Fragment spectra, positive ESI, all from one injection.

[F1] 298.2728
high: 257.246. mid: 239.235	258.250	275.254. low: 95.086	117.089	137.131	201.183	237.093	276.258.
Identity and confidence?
Composition C18H36NO2+; not identified further. tR 168 s.
Peak formulas, by exact mass: 257.246 = C16H33O2+; 239.235 = C16H31O+; 201.183 = C12H25O2+; 137.131 = C10H17+; 117.089 = C6H13O2+; 95.086 = C7H11+

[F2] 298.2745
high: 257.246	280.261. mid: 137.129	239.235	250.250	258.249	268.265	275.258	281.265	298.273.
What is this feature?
Composition C18H36NO2+; not identified further. tR 283 s.
Peak formulas, by exact mass: 298.273 = C18H36NO2+ (precursor); 280.261 = C18H34NO+; 268.265 = C17H34NO+; 257.246 = C16H33O2+; 250.250 = C17H32N+; 239.235 = C16H31O+

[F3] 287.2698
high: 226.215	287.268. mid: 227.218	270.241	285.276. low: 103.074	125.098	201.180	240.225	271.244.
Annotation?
C16H35N2O2+; most likely C16H34N2O2 as [M+H]+. No structure assigned. tR 264 s.
Structure candidates for C16H34N2O2 [M+H]+, most likely first: 47% N-[2-(2-hydroxyethylamino)ethyl]dodecanamide, CCCCCCCCCCCC(=O)NCCNCCO; 5% N-(2-aminoethyl)-N-(2-hydroxyethyl)dodecanamide, CCCCCCCCCCCC(=O)N(CCN)CCO; 48% not listed
Peak formulas, by exact mass: 287.268 = C16H35N2O2+ (precursor); 270.241 = C16H32NO2+; 226.215 = C14H28NO+; 103.074 = C5H11O2+

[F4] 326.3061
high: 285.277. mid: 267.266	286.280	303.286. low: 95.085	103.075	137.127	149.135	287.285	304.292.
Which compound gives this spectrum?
Composition C20H40NO2+; not identified further. tR 151 s.
Peak formulas, by exact mass: 285.277 = C18H37O2+; 267.266 = C18H35O+; 103.075 = C5H11O2+; 95.085 = C7H11+

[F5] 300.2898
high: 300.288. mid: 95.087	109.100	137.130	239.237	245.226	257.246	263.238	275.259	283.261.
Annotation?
Composition C18H38NO2+; not identified further. tR 405 s.
Peak formulas, by exact mass: 300.288 = C18H38NO2+ (precursor); 283.261 = C18H35O2+; 257.246 = C16H33O2+; 239.237 = C16H31O+; 109.100 = C8H13+; 95.087 = C7H11+

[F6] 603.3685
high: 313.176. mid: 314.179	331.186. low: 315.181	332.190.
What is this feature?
Composition C36H52NaO6+; not identified further. tR 435 s.

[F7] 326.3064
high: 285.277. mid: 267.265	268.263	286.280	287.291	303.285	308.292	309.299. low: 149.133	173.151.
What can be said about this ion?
Composition C20H40NO2+; not identified further. tR 316 s.
Peak formulas, by exact mass: 308.292 = C20H38NO+; 287.291 = C18H39O2+; 285.277 = C18H37O2+; 268.263 = C17H34NO+; 267.265 = C18H35O+; 173.151 = C10H21O2+; 149.133 = C11H17+

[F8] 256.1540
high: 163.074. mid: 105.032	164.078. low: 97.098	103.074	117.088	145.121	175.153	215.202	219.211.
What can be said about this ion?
C13H22NO4+; most likely C13H18O4 as [M+NH4]+. No structure assigned. Class: Benzene and substituted derivatives. tR 241 s.
Structure candidates for C13H18O4 [M+NH4]+, most likely first: 12% 1-(1-hydroxypropan-2-yloxy)propan-2-yl benzoate, CC(CO)OCC(C)OC(=O)c1ccccc1; 10% 1-(2-hydroxypropoxy)propan-2-yl benzoate, CC(O)COCC(C)OC(=O)c1ccccc1; 8% 2-(2-hydroxypropoxy)propyl benzoate, CC(O)COC(C)COC(=O)c1ccccc1; 5% 2-(1-hydroxypropan-2-yloxy)propyl benzoate, CC(CO)OC(C)COC(=O)c1ccccc1; 65% not listed
Peak formulas, by exact mass: 163.074 = C10H11O2+; 145.121 = C8H17O2+; 105.032 = C7H5O+; 103.074 = C5H11O2+

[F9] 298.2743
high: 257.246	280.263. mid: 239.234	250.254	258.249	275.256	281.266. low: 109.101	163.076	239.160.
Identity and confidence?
Composition C18H36NO2+; not identified further. tR 299 s.
Peak formulas, by exact mass: 280.263 = C18H34NO+; 257.246 = C16H33O2+; 250.254 = C17H32N+; 239.234 = C16H31O+; 109.101 = C8H13+

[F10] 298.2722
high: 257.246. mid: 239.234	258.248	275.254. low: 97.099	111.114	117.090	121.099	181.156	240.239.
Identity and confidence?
Composition C18H36NO2+; not identified further. tR 156 s.
Peak formulas, by exact mass: 257.246 = C16H33O2+; 239.234 = C16H31O+; 181.156 = C12H21O+; 121.099 = C9H13+; 117.090 = C6H13O2+; 97.099 = C7H13+

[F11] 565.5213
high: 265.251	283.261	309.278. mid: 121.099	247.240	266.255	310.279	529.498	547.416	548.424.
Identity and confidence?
Composition C36H69O4+; not identified further. tR 466 s.
Peak formulas, by exact mass: 529.498 = C36H65O2+; 309.278 = C20H37O2+; 283.261 = C18H35O2+; 265.251 = C18H33O+; 247.240 = C18H31+; 121.099 = C9H13+

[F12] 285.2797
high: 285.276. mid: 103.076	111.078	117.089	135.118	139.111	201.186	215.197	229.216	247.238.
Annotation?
Composition C18H37O2+; not identified further. Class: Fatty Acyls. tR 213 s.
Peak formulas, by exact mass: 285.276 = C18H37O2+ (precursor); 229.216 = C14H29O2+; 215.197 = C13H27O2+; 139.111 = C9H15O+; 135.118 = C10H15+; 117.089 = C6H13O2+; 111.078 = C7H11O+; 103.076 = C5H11O2+

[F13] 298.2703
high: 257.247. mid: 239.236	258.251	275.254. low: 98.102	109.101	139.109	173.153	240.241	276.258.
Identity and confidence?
Composition C18H36NO2+; not identified further. tR 146 s.
Peak formulas, by exact mass: 257.247 = C16H33O2+; 239.236 = C16H31O+; 173.153 = C10H21O2+; 139.109 = C9H15O+; 109.101 = C8H13+

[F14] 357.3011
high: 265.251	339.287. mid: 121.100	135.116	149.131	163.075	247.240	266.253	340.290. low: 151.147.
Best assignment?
C21H41O4+; most likely C21H40O4 as [M+H]+. No structure assigned. Class: Glycerolipids. tR 442 s.
Peak formulas, by exact mass: 339.287 = C21H39O3+; 265.251 = C18H33O+; 247.240 = C18H31+; 151.147 = C11H19+; 149.131 = C11H17+; 135.116 = C10H15+; 121.100 = C9H13+

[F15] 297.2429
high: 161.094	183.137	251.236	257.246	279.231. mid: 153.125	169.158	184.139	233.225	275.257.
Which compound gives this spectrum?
Composition C18H33O3+; not identified further. tR 384 s.
Peak formulas, by exact mass: 279.231 = C18H31O2+; 251.236 = C17H31O+; 233.225 = C17H29+; 183.137 = C11H19O2+; 169.158 = C11H21O+; 161.094 = C11H13O+; 153.125 = C10H17O+

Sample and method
Species: Homo sapiens
Mass spectrometer: maXis
Material: skin swab
Study: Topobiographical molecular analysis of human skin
